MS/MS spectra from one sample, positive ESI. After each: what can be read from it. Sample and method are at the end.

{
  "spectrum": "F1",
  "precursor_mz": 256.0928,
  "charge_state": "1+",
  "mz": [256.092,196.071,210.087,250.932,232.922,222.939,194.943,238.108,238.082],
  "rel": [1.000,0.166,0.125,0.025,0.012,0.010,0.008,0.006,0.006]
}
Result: C10H14N3O5+; most likely C10H13N3O5 as [M+H]+. No structure assigned. It comes off at 50 s.
Peak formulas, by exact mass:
196.071 C8H10N3O3+ (loss of C2H4O2)
210.087 C9H12N3O3+ (loss of CH2O2)
256.092 C10H14N3O5+ precursor

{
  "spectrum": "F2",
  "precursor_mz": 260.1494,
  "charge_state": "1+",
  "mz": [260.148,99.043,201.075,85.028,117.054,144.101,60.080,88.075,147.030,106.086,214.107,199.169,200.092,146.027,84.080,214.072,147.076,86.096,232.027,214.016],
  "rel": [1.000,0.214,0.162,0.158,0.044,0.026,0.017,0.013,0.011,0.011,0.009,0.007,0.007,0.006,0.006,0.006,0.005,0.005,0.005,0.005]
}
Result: Fragments are those of a acylcarnitine. Mass fits CAR 5:1;O, C12H21NO5, as [M+H]+. It comes off at 55 s.
Peak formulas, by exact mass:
60.080 C3H10N+
85.028 C4H5O2+ (loss of C8H17NO3)
88.075 C4H10NO+ (loss of C8H12O4)
99.043 C5H7O2+ (loss of C7H15NO3)
106.086 C4H12NO2+ (loss of C8H10O3)
117.054 C5H9O3+ (loss of C7H13NO2)
144.101 C7H14NO2+ (loss of C5H8O3)
201.075 C9H13O5+ (loss of C3H9N)
214.107 C10H16NO4+ (loss of C2H6O)
260.148 C12H22NO5+ precursor

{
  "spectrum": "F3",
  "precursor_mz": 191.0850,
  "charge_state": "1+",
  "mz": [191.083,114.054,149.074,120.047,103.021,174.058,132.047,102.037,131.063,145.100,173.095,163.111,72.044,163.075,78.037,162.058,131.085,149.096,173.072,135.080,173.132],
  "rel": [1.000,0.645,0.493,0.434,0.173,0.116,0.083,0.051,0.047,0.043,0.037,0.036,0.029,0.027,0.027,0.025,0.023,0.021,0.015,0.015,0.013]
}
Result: C7H15N2O2S+; most likely C7H14N2O2S as [M+H]+. No structure assigned. It comes off at 64 s.
Peak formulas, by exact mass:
72.044 C3H6NO+ (loss of C4H9NOS)
78.037 C2H8NS+ (loss of C5H7NO2)
102.037 C4H8NS+ (loss of C3H7NO2)
103.021 C4H7OS+ (loss of C3H8N2O)
114.054 C5H8NO2+ (loss of C2H7NS)
120.047 C4H10NOS+ (loss of C3H5NO)
131.063 C5H11N2S+ (loss of C2H4O2)
132.047 C5H10NOS+ (loss of C2H5NO)
149.074 C5H13N2OS+ (loss of C2H2O)
174.058 C7H12NO2S+ (loss of NH3)
191.083 C7H15N2O2S+ precursor
Chance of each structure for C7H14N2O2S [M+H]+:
S-[2-(3-aminopropanoylamino)ethyl] ethanethioate, CC(=O)SCCNC(=O)CCN (0.38)
CC(=O)NCCC(=O)SCCN (in silico) (0.04)
none of these (0.58)

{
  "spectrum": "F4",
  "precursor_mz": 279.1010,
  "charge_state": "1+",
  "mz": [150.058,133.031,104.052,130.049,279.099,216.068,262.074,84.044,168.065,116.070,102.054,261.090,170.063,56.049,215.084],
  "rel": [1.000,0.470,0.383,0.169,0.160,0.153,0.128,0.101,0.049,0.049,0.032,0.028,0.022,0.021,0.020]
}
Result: [M+H]+ of gamma-Glutamylmethionine (C10H18N2O5S); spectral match. C(CC(=O)NC(CCSC)C(=O)O)C(N)C(=O)O. It comes off at 71 s.
Peak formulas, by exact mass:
56.049 C3H6N+
84.044 C4H6NO+ (loss of C6H13NO4S)
102.054 C4H8NO2+ from *CCC(N)C(=O)O
104.052 C4H10NS+ (loss of C6H9NO5)
130.049 C5H8NO3+ from *C(=O)CCC(N)C(=O)O
133.031 C5H9O2S+ from *C(CCSC)C(=O)O
150.058 C5H12NO2S+ from *NC(CCSC)C(=O)O
168.065 C8H10NO3+ (loss of C2H9NO2S)
170.063 C8H12NOS+ (loss of C2H7NO4)
216.068 C9H14NO3S+ (loss of CH5NO2)
261.090 C10H17N2O4S+ (loss of H2O)
262.074 C10H16NO5S+ (loss of NH3)
279.099 C10H19N2O5S+ precursor

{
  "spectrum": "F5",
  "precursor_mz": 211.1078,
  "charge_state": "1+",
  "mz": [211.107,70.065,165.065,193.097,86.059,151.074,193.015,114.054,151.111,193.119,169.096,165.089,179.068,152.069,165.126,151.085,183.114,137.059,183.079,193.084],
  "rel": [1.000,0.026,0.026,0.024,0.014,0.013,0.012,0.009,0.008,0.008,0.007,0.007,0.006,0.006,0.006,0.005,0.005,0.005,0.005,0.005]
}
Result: The ion is C10H15N2O3+. It comes off at 75 s.
Peak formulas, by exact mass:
70.065 C4H8N+ (loss of C6H7NO3)
86.059 C4H8NO+ (loss of C6H7NO2)
114.054 C5H8NO2+ (loss of C5H7NO)
137.059 C8H9O2+ (loss of C2H6N2O)
151.074 C9H11O2+ (loss of CH4N2O)
151.085 C8H11N2O+ (loss of C2H4O2)
152.069 C8H10NO2+ (loss of C2H5NO)
165.065 C8H9N2O2+ (loss of C2H6O)
169.096 C8H13N2O2+ (loss of C2H2O)
193.097 C10H13N2O2+ (loss of H2O)
211.107 C10H15N2O3+ precursor
Chance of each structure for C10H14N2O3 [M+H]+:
Cyclic-Pro-hyp, O=C1C2CC(O)CN2C(=O)C2CCCN12 (0.29)
O=C1C2C(O)CCN2C(=O)C2CCCN12 (in silico) (0.06)
Pelopurin A, O=C1C2CCCN2C(=O)C2(O)CCCN12 (0.05)
none of these (0.60)

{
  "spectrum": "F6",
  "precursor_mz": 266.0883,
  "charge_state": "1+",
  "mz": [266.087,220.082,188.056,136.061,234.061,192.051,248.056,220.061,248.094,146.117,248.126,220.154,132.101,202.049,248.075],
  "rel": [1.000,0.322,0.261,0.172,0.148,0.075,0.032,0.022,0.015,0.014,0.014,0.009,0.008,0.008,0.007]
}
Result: C10H12N5O4+; most likely C10H11N5O4 as [M+H]+. No structure assigned. Likely class: Carboxylic acids and derivatives. It comes off at 99 s.
Peak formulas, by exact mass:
136.061 C5H6N5+ (loss of C5H6O4)
188.056 C8H6N5O+ (loss of C2H6O3)
192.051 C7H6N5O2+ (loss of C3H6O2)
220.082 C9H10N5O2+ (loss of CH2O2)
234.061 C9H8N5O3+ (loss of CH4O)
266.087 C10H12N5O4+ precursor
Chance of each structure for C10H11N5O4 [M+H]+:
COC(=O)CC(Nc1ncnc2nc[nH]c12)C(=O)O (in silico) (0.10)
2-(7H-purin-6-ylamino)pentanedioic acid, O=C(O)CCC(Nc1ncnc2nc[nH]c12)C(=O)O (0.04)
none of these (0.86)

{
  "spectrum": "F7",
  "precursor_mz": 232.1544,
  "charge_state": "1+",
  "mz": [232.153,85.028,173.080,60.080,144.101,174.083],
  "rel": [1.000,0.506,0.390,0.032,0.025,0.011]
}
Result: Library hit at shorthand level: CAR 4:0 | C11H21NO4 | [M+H]+. It comes off at 108 s.
Peak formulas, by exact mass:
60.080 C3H10N+ (loss of C8H12O4)
85.028 C4H5O2+ (loss of C7H17NO2)
144.101 C7H14NO2+ (loss of C4H8O2)
173.080 C8H13O4+ (loss of C3H9N)
232.153 C11H22NO4+ precursor

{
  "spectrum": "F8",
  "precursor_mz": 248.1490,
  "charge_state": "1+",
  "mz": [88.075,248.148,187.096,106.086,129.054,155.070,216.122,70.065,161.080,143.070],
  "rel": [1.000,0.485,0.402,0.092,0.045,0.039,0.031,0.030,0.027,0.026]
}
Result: C11H22NO5+; most likely C11H21NO5 as [M+H]+. No structure assigned. It comes off at 140 s.
Peak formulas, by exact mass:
88.075 C4H10NO+ (loss of C7H12O4)
106.086 C4H12NO2+ (loss of C7H10O3)
129.054 C6H9O3+ (loss of C5H13NO2)
187.096 C9H15O4+ (loss of C2H7NO)
248.148 C11H22NO5+ precursor
Chance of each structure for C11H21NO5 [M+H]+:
7-[bis(2-hydroxyethyl)amino]-7-oxoheptanoic acid, O=C(O)CCCCCC(=O)N(CCO)CCO (0.08)
O=C(O)CCCCCC(=O)OCCNCCO (in silico) (0.06)
none of these (0.86)

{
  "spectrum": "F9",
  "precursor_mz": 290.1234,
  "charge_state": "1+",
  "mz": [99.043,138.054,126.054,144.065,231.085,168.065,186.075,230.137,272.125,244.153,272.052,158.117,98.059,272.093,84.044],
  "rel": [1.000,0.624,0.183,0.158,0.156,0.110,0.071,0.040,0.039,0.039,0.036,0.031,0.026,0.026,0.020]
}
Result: The ion is C12H20NO7+. It comes off at 143 s.
Peak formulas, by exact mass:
99.043 C5H7O2+ (loss of C7H13NO5)
126.054 C6H8NO2+ (loss of C6H12O5)
138.054 C7H8NO2+ (loss of C5H12O5)
144.065 C6H10NO3+ (loss of C6H10O4)
168.065 C8H10NO3+ (loss of C4H10O4)
186.075 C8H12NO4+ (loss of C4H8O3)
231.085 C10H15O6+ (loss of C2H5NO)

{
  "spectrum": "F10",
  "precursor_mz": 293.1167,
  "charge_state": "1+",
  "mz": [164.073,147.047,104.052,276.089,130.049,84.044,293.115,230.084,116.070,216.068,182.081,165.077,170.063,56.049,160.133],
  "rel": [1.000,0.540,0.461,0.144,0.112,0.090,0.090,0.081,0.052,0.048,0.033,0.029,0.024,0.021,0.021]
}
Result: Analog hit: gamma-Glutamylmethionine | CSCCC(NC(=O)CCC(N)C(=O)O)C(=O)O | [M+H]+ | delta +14.0157 | +CH2. Likely C11H20N2O5S, observed as [M+H]+. Most simply one more CH2 (methylated form or homolog), position undetermined. It comes off at 145 s.
Peak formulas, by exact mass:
56.049 C3H6N+
84.044 C4H6NO+
104.052 C4H10NS+ (loss of C7H11NO5)
116.070 C5H10NO2+ (loss of C6H11NO3S)
130.049 C5H8NO3+ (loss of C6H13NO2S)
147.047 C6H11O2S+ (loss of C5H10N2O3)
164.073 C6H14NO2S+ (loss of C5H7NO3)
170.063 C8H12NOS+ (loss of C3H9NO4)
182.081 C9H12NO3+ (loss of C2H9NO2S)
216.068 C9H14NO3S+ (loss of C2H7NO2)
230.084 C10H16NO3S+ (loss of CH5NO2)
276.089 C11H18NO5S+ (loss of NH3)
293.115 C11H21N2O5S+ precursor

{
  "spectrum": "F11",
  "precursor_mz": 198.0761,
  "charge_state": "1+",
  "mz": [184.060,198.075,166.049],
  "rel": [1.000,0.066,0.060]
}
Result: The ion is C9H12NO4+. It comes off at 147 s.
Peak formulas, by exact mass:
166.049 C8H8NO3+ (loss of CH4O)
184.060 C8H10NO4+ (loss of CH2)
198.075 C9H12NO4+ precursor

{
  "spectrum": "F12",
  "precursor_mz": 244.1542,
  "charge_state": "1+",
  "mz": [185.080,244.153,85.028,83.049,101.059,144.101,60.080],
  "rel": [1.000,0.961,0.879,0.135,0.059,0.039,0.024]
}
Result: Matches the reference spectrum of CAR 5:1: C12H22NO4, ion [M]+. It comes off at 151 s.
Peak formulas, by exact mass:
60.080 C3H10N+ (loss of C9H12O4)
83.049 C5H7O+ (loss of C7H15NO3)
85.028 C4H5O2+ (loss of C8H17NO2)
101.059 C5H9O2+ (loss of C7H13NO2)
144.101 C7H14NO2+ (loss of C5H8O2)
185.080 C9H13O4+ (loss of C3H9N)
244.153 C12H22NO4+ precursor

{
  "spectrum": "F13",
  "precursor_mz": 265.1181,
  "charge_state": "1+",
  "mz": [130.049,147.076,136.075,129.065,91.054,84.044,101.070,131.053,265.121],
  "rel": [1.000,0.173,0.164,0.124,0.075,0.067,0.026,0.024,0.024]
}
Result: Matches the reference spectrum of Phenylacetylglutamine. Formula C13H16N2O4, ion [M+H]+, structure N=C(O)CCC(N=C(O)Cc1ccccc1)C(=O)O. It comes off at 175 s.
Peak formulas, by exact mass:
84.044 C4H6NO+ (loss of C9H11NO3)
91.054 C7H7+ benzyl/tropylium
101.070 C4H9N2O+ (loss of C9H8O3)
129.065 C5H9N2O2+ (loss of C8H8O2)
130.049 C5H8NO3+ from *C(CCC(=N)O)C(=O)O
136.075 C8H10NO+ from *N=C(O)Cc1ccccc1
147.076 C5H11N2O3+ (loss of C8H6O)

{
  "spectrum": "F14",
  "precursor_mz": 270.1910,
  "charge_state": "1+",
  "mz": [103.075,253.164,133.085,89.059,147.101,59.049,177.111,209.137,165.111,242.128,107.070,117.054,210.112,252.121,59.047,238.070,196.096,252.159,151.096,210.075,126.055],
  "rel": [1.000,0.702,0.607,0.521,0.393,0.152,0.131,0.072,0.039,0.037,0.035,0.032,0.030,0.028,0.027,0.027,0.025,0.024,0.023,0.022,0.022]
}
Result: Best structure, with high confidence: 2,5,8,11,14-Pentaoxahexadecan-16-ol, COCCOCCOCCOCCOCCO (C11H24O6, [M+NH4]+). It comes off at 180 s.
Peak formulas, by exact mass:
59.049 C3H7O+
89.059 C4H9O2+ (loss of C7H19NO4)
103.075 C5H11O2+ from *CCOCCOC
147.101 C7H15O3+ from *CCOCCOCCOC
177.111 C8H17O4+ (loss of C3H11NO2)
209.137 C9H21O5+ (loss of C2H7NO)
253.164 C11H25O6+ (loss of NH3)
Chance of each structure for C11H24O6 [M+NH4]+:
2,5,8,11,14-Pentaoxahexadecan-16-ol, COCCOCCOCCOCCOCCO (0.94)
none of these (0.06)

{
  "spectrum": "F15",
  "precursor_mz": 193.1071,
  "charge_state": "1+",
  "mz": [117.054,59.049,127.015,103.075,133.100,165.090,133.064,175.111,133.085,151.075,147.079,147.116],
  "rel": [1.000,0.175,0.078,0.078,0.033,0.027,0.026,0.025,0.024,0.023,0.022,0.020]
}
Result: C8H17O5+; most likely C8H16O5 as [M+H]+. No structure assigned. It comes off at 184 s.
Peak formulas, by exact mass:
59.049 C3H7O+ (loss of C5H10O4)
103.075 C5H11O2+ (loss of C3H6O3)
117.054 C5H9O3+ (loss of C3H8O2)
Chance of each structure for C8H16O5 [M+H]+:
2-(2-methoxyethoxy)ethyl 2-methoxyacetate, COCCOCCOC(=O)COC (0.08)
2-(2-methoxyethoxy)ethyl 2-hydroxypropanoate, COCCOCCOC(=O)C(C)O (0.04)
none of these (0.88)

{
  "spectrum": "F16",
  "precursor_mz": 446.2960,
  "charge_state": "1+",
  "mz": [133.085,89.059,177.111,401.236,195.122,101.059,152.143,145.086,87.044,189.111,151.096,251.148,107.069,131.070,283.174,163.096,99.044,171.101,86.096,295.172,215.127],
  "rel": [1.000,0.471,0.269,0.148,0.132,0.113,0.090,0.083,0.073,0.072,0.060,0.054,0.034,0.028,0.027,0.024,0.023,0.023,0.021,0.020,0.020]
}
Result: C19H44NO10+; most likely C19H40O10 as [M+NH4]+. No structure assigned. It comes off at 188 s.
Peak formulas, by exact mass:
87.044 C4H7O2+
89.059 C4H9O2+
101.059 C5H9O2+
145.086 C7H13O3+
151.096 C6H15O4+
152.143 C10H18N+
177.111 C8H17O4+
189.111 C9H17O4+
195.122 C8H19O5+
401.236 C17H37O10+ (loss of C2H7N)

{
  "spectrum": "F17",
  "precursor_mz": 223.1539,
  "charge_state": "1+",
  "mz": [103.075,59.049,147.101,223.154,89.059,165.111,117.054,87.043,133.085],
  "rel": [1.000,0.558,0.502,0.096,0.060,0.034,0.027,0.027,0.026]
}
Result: C10H23O5+; most likely C10H22O5 as [M+H]+. No structure assigned. It comes off at 189 s.
Peak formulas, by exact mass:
59.049 C3H7O+ (loss of C7H16O4)
89.059 C4H9O2+ (loss of C6H14O3)
103.075 C5H11O2+ (loss of C5H12O3)
147.101 C7H15O3+ (loss of C3H8O2)
223.154 C10H23O5+ precursor
Chance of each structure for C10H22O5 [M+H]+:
Tetraglyme, COCCOCCOCCOCCOC (0.19)
1-[2-[2-(2-methoxyethoxy)ethoxy]ethoxy]propan-2-ol, COCCOCCOCCOCC(C)O (0.08)
none of these (0.73)

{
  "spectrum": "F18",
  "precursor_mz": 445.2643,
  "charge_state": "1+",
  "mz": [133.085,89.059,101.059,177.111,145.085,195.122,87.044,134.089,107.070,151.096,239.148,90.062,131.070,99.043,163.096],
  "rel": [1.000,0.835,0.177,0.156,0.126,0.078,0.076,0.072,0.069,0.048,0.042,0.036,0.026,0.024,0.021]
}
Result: C19H41O11+; most likely C19H40O11 as [M+H]+. No structure assigned. It comes off at 195 s.
Peak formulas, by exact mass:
87.044 C4H7O2+
89.059 C4H9O2+
101.059 C5H9O2+
107.070 C4H11O3+
145.085 C7H13O3+
151.096 C6H15O4+
177.111 C8H17O4+
195.122 C8H19O5+
239.148 C10H23O6+

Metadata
Source given for the study: environmental samples
Mass spectrometer: LTQ Orbitrap Elite
Study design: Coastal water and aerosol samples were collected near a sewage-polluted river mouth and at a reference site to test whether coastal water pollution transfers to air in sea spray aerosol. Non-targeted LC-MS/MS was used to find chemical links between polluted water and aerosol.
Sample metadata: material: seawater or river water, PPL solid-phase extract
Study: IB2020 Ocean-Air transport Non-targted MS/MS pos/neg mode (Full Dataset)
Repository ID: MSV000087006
